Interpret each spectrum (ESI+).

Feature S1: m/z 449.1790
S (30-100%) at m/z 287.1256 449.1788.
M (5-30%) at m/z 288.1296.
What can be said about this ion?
C21H30NaO9+; most likely C21H30O9 as [M+Na]+. No structure assigned. (p = 0.93). Observed at 230 s.
Annotated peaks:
449.1788 = C21H30NaO9+ (precursor)
287.1256 = C15H20NaO4+

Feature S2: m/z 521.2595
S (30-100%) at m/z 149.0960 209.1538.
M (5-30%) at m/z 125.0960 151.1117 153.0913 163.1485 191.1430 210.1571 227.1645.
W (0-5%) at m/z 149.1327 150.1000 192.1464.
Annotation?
The ion is C24H41O12+. (p = 1.00). Observed at 195 s.
Annotated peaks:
227.1645 = C13H23O3+
209.1538 = C13H21O2+
191.1430 = C13H19O+
163.1485 = C12H19+
153.0913 = C9H13O2+
151.1117 = C10H15O+
149.0960 = C10H13O+
125.0960 = C8H13O+

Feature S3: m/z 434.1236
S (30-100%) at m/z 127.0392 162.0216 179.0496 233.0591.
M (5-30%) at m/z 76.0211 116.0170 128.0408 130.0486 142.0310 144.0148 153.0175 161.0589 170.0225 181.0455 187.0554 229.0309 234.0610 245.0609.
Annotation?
C16H24N3O9S+; most likely C16H23N3O9S as [M+H]+. No structure assigned. (p = 0.95). Observed at 29 s.
Annotated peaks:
245.0609 = C5H13N2O9+
229.0309 = C4H9N2O9+
187.0554 = C3H11N2O7+
181.0455 = C4H9N2O6+
179.0496 = C13H7O+
162.0216 = C5H8NO3S+
153.0175 = C7H5O4+
144.0148 = CH6NO7+
127.0392 = C6H7O3+
116.0170 = C4H6NOS+
76.0211 = C2H6NS+

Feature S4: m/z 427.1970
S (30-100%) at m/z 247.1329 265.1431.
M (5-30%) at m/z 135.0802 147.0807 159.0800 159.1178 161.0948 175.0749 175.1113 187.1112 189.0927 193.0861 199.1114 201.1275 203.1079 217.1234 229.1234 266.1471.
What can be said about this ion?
Level 3: related to the [M+H]+ ion of a known compound, CC(C=CC1(O)C2(C)COC1(C)CC(OC1OC(CO)C(O)C(O)C1O)C2)=CC(=O)O, with -H2O (-18.0106 Da). That gives C21H31O9+. Treat the relationship as a lead only. Observed at 115 s.
Annotated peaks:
265.1431 = C15H21O4+
247.1329 = C15H19O3+
229.1234 = C15H17O2+
201.1275 = C14H17O+
199.1114 = C14H15O+
193.0861 = C11H13O3+
187.1112 = C13H15O+
175.0749 = C11H11O2+
159.1178 = C12H15+
159.0800 = C11H11O+
147.0807 = C10H11O+
135.0802 = C9H11O+

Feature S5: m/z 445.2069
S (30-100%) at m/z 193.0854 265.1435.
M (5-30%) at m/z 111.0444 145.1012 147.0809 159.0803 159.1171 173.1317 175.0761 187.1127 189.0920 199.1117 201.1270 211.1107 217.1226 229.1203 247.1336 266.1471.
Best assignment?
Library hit: OC1C(OC2CC3(C)COC(C)(C2)C3(O)C=CC(C)=CC(=O)O)OC(CO)C(O)C1O; C21H32O10; [M+H]+. A positional isomer or stereoisomer could give the same spectrum. Observed at 205 s.
Annotated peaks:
265.1435 = C15H21O4+
247.1336 = C15H19O3+
217.1226 = C14H17O2+
201.1270 = C14H17O+
199.1117 = C14H15O+
193.0854 = C11H13O3+
189.0920 = C12H13O2+
187.1127 = C13H15O+
175.0761 = C11H11O2+
173.1317 = C13H17+
159.1171 = C12H15+
159.0803 = C11H11O+
147.0809 = C10H11O+
145.1012 = C11H13+
111.0444 = C6H7O2+

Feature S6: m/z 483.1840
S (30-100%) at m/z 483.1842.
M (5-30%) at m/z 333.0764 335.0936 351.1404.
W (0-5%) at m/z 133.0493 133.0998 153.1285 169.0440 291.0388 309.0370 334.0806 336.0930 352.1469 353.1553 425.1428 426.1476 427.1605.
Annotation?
Unknown. Observed at 198 s.

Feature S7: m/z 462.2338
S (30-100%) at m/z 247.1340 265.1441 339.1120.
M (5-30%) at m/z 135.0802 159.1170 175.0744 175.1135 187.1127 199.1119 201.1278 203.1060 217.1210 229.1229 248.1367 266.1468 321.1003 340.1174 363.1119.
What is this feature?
The ion is C21H36NO10+. This ion alone may not settle the call. (p = 0.95). Observed at 118 s.
Annotated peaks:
265.1441 = C15H21O4+
247.1340 = C15H19O3+
229.1229 = C15H17O2+
203.1060 = C13H15O2+
201.1278 = C14H17O+
199.1119 = C14H15O+
187.1127 = C13H15O+
159.1170 = C12H15+
135.0802 = C9H11O+

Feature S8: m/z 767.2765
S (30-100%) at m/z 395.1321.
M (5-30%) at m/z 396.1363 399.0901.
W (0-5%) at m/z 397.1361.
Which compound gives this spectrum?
The ion is C34H48NaO18+. (p = 0.98). Observed at 162 s.
Annotated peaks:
399.0901 = C15H20NaO11+
395.1321 = C17H24NaO9+

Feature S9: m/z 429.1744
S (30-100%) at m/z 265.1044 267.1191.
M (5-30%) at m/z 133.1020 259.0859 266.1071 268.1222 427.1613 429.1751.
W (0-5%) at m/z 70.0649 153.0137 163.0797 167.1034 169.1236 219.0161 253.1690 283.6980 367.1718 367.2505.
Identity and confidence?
No annotation. Observed at 225 s.

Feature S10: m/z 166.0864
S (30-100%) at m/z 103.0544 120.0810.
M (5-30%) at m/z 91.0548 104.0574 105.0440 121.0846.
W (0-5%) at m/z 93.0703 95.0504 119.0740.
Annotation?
Putatively Phenylalanine (C9H11NO2, [M+H]+): NC(Cc1ccccc1)C(=O)O. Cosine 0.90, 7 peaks. Observed at 31 s.
Annotated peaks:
120.0810 = C8H10N+ phenylalanine immonium
103.0544 = C8H7+ (CH5NO2 lost)
93.0703 = C7H9+ (piece *Cc1ccccc1)
91.0548 = C7H7+ benzyl/tropylium

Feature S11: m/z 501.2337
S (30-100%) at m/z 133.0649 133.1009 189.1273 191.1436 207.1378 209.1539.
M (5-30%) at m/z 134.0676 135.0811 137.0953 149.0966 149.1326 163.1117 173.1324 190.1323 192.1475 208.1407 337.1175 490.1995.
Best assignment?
The ion is C24H37O11+. (p = 0.99). Observed at 229 s.
Annotated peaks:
209.1539 = C13H21O2+
207.1378 = C13H19O2+
191.1436 = C13H19O+
189.1273 = C13H17O+
173.1324 = C13H17+
163.1117 = C11H15O+
149.1326 = C11H17+
149.0966 = C10H13O+
137.0953 = C9H13O+
135.0811 = C9H11O+
133.1009 = C10H13+
133.0649 = C9H9O+

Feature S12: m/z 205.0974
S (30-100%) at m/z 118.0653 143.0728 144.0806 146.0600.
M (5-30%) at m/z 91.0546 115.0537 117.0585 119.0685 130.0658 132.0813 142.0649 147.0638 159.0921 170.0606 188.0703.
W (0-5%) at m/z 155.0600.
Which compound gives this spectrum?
C11H12N2O2, seen as [M+H]+. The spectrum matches Tryptophan, NC(Cc1c[nH]c2ccccc12)C(=O)O (MSI level 2). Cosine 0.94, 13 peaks. Observed at 55 s.
Annotated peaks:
188.0703 = C11H10NO2+ (NH3 lost)
170.0606 = C11H8NO+ (H2O + NH3 lost)
159.0921 = C10H11N2+ tryptophan immonium
146.0600 = C9H8NO+ (C2H5NO lost)
144.0806 = C10H10N+ (CH3NO2 lost)
143.0728 = C10H9N+•
142.0649 = C10H8N+ (CH5NO2 lost)
132.0813 = C9H10N+ (piece *Cc1c[nH]c2ccccc12)
130.0658 = C9H8N+ indolylmethyl (quinolinium)
118.0653 = C8H8N+ (piece *c1c[nH]c2ccccc12)
115.0537 = C9H7+ (C2H6N2O2 lost)
91.0546 = C7H7+

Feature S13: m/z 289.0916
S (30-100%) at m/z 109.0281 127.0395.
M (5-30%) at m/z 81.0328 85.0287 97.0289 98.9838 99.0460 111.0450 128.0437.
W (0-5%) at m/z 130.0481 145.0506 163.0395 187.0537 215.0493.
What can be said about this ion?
The ion is C12H17O8+. (p = 1.00). Observed at 20 s.
Annotated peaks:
127.0395 = C6H7O3+
111.0450 = C6H7O2+
109.0281 = C6H5O2+
97.0289 = C5H5O2+
85.0287 = C4H5O2+
81.0328 = C5H5O+

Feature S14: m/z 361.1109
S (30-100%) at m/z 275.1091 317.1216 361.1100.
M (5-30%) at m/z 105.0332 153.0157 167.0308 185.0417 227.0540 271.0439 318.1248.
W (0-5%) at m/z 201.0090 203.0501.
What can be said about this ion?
C13H22NaO10+; most likely C13H22O10 as [M+Na]+. No structure assigned. (p = 0.94). Observed at 60 s.
Annotated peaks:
361.1100 = C13H22NaO10+ (precursor)
317.1216 = C12H22NaO8+ (CO2 lost)
185.0417 = C6H10NaO5+
167.0308 = C6H8NaO4+
153.0157 = C5H6NaO4+
105.0332 = C7H5O+

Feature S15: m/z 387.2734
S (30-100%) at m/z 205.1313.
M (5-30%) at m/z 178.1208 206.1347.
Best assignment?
The ion is C20H36N4NaO2+. (p = 0.98). Observed at 248 s.
Annotated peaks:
205.1313 = C10H18N2NaO+
178.1208 = C9H17NNaO+

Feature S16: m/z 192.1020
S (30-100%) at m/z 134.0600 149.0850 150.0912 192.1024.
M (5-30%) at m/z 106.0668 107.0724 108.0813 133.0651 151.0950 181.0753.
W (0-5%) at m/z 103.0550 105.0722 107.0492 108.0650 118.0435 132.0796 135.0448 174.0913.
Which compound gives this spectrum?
The ion is C11H14NO2+. Likely class: Pyridines and derivatives. (p = 1.00). Observed at 164 s.
Annotated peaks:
192.1024 = C11H14NO2+ (precursor)
174.0913 = C11H12NO+ (H2O lost)
150.0912 = C9H12NO+ (C2H2O lost)
135.0448 = C8H7O2+ (C3H7N lost)
134.0600 = C8H8NO+ (C3H6O lost)
133.0651 = C9H9O+ (C2H5NO lost)
108.0813 = C7H10N+ (C4H4O2 lost)
107.0724 = C7H9N+•
107.0492 = C7H7O+ (C4H7NO lost)
103.0550 = C8H7+ (C3H7NO2 lost)

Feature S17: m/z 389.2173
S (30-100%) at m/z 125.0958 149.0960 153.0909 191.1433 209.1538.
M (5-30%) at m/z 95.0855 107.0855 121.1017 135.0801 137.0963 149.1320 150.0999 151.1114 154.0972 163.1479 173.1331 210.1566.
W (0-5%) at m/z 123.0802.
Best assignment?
C19H33O8+; most likely C19H32O8 as [M+H]+. No structure assigned. (p = 0.99). Observed at 195 s.
Annotated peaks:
209.1538 = C13H21O2+
191.1433 = C13H19O+
173.1331 = C13H17+
163.1479 = C12H19+
153.0909 = C9H13O2+
151.1114 = C10H15O+
149.1320 = C11H17+
149.0960 = C10H13O+
137.0963 = C9H13O+
135.0801 = C9H11O+
125.0958 = C8H13O+
123.0802 = C8H11O+
121.1017 = C9H13+
107.0855 = C8H11+
95.0855 = C7H11+

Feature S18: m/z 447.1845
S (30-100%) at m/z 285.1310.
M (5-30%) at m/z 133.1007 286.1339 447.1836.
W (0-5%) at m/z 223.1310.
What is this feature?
C18H32NaO11+; most likely C18H32O11 as [M+Na]+. No structure assigned. (p = 0.97). Observed at 191 s.
Annotated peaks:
447.1836 = C18H32NaO11+ (precursor)
285.1310 = C12H22NaO6+
133.1007 = C10H13+

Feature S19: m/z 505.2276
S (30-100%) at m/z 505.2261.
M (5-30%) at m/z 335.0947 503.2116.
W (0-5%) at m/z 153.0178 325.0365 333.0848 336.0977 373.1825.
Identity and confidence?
C21H38NaO12+; most likely C21H38O12 as [M+Na]+. No structure assigned. (p = 0.95). Observed at 179 s.
Chance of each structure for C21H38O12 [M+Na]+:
0.10 CC(C)(O)C1CCC(C)(OC2OC(COC3OCC(O)C(O)C3O)C(O)C(O)C2O)C(O)C1
0.90 other
Annotated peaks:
505.2261 = C21H38NaO12+ (precursor)
373.1825 = C16H30NaO8+
335.0947 = C11H20NaO10+
153.0178 = C7H5O4+

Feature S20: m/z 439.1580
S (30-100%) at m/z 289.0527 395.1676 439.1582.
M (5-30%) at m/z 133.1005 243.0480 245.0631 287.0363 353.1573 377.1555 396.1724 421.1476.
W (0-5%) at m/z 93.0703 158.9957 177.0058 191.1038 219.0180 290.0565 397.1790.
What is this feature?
C19H28NaO10+; most likely C19H28O10 as [M+Na]+. No structure assigned. (p = 0.94). Observed at 225 s.
Annotated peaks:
439.1582 = C19H28NaO10+ (precursor)
421.1476 = C19H26NaO9+ (H2O lost)
395.1676 = C18H28NaO8+ (CO2 lost)
353.1573 = C16H26NaO7+ (C3H2O3 lost)
289.0527 = C9H14NaO9+
245.0631 = C8H14NaO7+
243.0480 = C8H12NaO7+
191.1038 = C10H16NaO2+
133.1005 = C10H13+
93.0703 = C7H9+

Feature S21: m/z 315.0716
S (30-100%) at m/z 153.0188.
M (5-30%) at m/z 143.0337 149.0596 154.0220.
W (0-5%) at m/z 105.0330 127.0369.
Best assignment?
The ion is C13H15O9+. (p = 0.90). Observed at 57 s.
Annotated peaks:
153.0188 = C7H5O4+
149.0596 = C9H9O2+
143.0337 = C6H7O4+
105.0330 = C7H5O+

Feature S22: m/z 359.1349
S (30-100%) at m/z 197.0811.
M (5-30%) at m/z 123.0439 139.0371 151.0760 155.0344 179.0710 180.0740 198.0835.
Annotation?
C16H23O9+; most likely C16H22O9 as [M+H]+. No structure assigned. (p = 0.99). Observed at 260 s.
Annotated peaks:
197.0811 = C10H13O4+
179.0710 = C10H11O3+
155.0344 = C7H7O4+
151.0760 = C9H11O2+
123.0439 = C7H7O2+

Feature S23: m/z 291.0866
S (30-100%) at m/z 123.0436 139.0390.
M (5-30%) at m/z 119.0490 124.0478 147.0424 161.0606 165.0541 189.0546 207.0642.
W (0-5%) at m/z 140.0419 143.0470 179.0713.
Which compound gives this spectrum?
epicatechin, C15H14O6, [M+H]+, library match (level 2). SMILES Oc1cc(O)c2c(c1)OC(c1ccc(O)c(O)c1)C(O)C2 Ambiguous: 3`,4,4`,5,7-Pentahydroxyflavan (Oc1cc(O)c2c(c1)OC(c1ccc(O)c(O)c1)CC2O) fits too. Observed at 101 s.
Annotated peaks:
189.0546 = C11H9O3+
179.0713 = C10H11O3+
165.0541 = C9H9O3+
161.0606 = C10H9O2+
139.0390 = C7H7O3+
123.0436 = C7H7O2+
119.0490 = C8H7O+

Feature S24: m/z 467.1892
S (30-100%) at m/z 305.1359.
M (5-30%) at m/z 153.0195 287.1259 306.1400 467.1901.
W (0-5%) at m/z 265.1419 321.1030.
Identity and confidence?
C21H32NaO10+; most likely C21H32O10 as [M+Na]+. No structure assigned. (p = 0.98). Observed at 184 s.
Annotated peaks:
467.1901 = C21H32NaO10+ (precursor)
305.1359 = C15H22NaO5+
287.1259 = C15H20NaO4+
265.1419 = C13H22NaO4+

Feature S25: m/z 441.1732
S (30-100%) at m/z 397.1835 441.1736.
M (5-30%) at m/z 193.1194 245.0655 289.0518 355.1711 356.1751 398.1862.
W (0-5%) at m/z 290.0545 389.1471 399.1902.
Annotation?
C19H30NaO10+; most likely C19H30O10 as [M+Na]+. No structure assigned. (p = 0.92). Observed at 257 s.
Annotated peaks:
441.1736 = C19H30NaO10+ (precursor)
397.1835 = C18H30NaO8+ (CO2 lost)
245.0655 = C10H13O7+
193.1194 = C10H18NaO2+

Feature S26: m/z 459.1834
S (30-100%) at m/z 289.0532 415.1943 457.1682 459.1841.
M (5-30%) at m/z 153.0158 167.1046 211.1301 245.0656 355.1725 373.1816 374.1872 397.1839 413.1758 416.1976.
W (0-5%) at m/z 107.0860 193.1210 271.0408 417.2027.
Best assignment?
C19H32NaO11+; most likely C19H32O11 as [M+Na]+. No structure assigned. (p = 0.93). Observed at 207 s.
Annotated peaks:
459.1841 = C19H32NaO11+ (precursor)
415.1943 = C18H32NaO9+ (CO2 lost)
397.1839 = C18H30NaO8+ (CH2O3 lost)
355.1725 = C16H28NaO7+
289.0532 = C9H14NaO9+
245.0656 = C10H13O7+
211.1301 = C10H20NaO3+
167.1046 = C8H16NaO2+
153.0158 = C5H6NaO4+
107.0860 = C8H11+

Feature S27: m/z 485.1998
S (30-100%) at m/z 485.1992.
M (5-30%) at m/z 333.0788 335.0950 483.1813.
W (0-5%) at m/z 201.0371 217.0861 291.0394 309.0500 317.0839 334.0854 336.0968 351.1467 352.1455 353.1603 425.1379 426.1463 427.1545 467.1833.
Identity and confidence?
C21H34NaO11+; most likely C21H34O11 as [M+Na]+. No structure assigned. (p = 0.97). Observed at 200 s.
Annotated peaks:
485.1992 = C21H34NaO11+ (precursor)
353.1603 = C18H25O7+
335.0950 = C11H20NaO10+
333.0788 = C11H18NaO10+
317.0839 = C11H18NaO9+
217.0861 = C13H13O3+

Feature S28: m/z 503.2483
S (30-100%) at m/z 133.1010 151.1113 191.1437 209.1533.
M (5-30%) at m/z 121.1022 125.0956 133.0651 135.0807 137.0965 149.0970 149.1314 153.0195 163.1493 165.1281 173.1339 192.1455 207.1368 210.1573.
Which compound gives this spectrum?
C24H39O11+; most likely C24H38O11 as [M+H]+. No structure assigned. (p = 0.96). Observed at 233 s.
Chance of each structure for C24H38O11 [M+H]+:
0.25 CC1=C(C=CC(C)OC2OC(COC3OCC(O)C(O)C3O)C(O)C(O)C2O)C(C)(C)CC(=O)C1
0.07 CC1=CC(=O)CC(C)(C)C1C=CC(C)OC1OC(COC2OC(CO)C(O)C2O)C(O)C(O)C1O
0.05 CC1=C(C=CC(C)OC2OC(CO)C(O)C(O)C2OC2OCC(O)(CO)C2O)C(C)(C)CC(=O)C1
0.03 3-Oxo-alpha-ionol 9-[apiosyl-(1->6)-glucoside], CC1=CC(=O)CC(C)(C)C1C=CC(C)OC1OC(COC2OCC(O)(CO)C2O)C(O)C(O)C1O
0.60 other
Annotated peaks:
209.1533 = C13H21O2+
191.1437 = C13H19O+
165.1281 = C11H17O+
151.1113 = C10H15O+
149.0970 = C10H13O+
137.0965 = C9H13O+
135.0807 = C9H11O+
133.1010 = C10H13+
133.0651 = C9H9O+
125.0956 = C8H13O+
121.1022 = C9H13+

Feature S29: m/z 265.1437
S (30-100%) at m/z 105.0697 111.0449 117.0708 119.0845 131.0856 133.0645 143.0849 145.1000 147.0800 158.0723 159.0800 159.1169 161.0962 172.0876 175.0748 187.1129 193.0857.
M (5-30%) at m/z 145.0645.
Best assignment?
The ion is C15H21O4+. (p = 1.00). Observed at 184 s.
Annotated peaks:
193.0857 = C11H13O3+ (C4H8O lost)
175.0748 = C11H11O2+ (C4H10O2 lost)
172.0876 = C12H12O+•
161.0962 = C11H13O+
159.1169 = C12H15+
159.0800 = C11H11O+
158.0723 = C11H10O+•
147.0800 = C10H11O+
145.0645 = C10H9O+
143.0849 = C11H11+
133.0645 = C9H9O+
131.0856 = C10H11+
117.0708 = C9H9+
111.0449 = C6H7O2+
105.0697 = C8H9+

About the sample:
Source given for the study: food metagenome
MS platform: maXis
Sample: material: Mango_raw
Project: Qemistree Food data set with inputs
Accession: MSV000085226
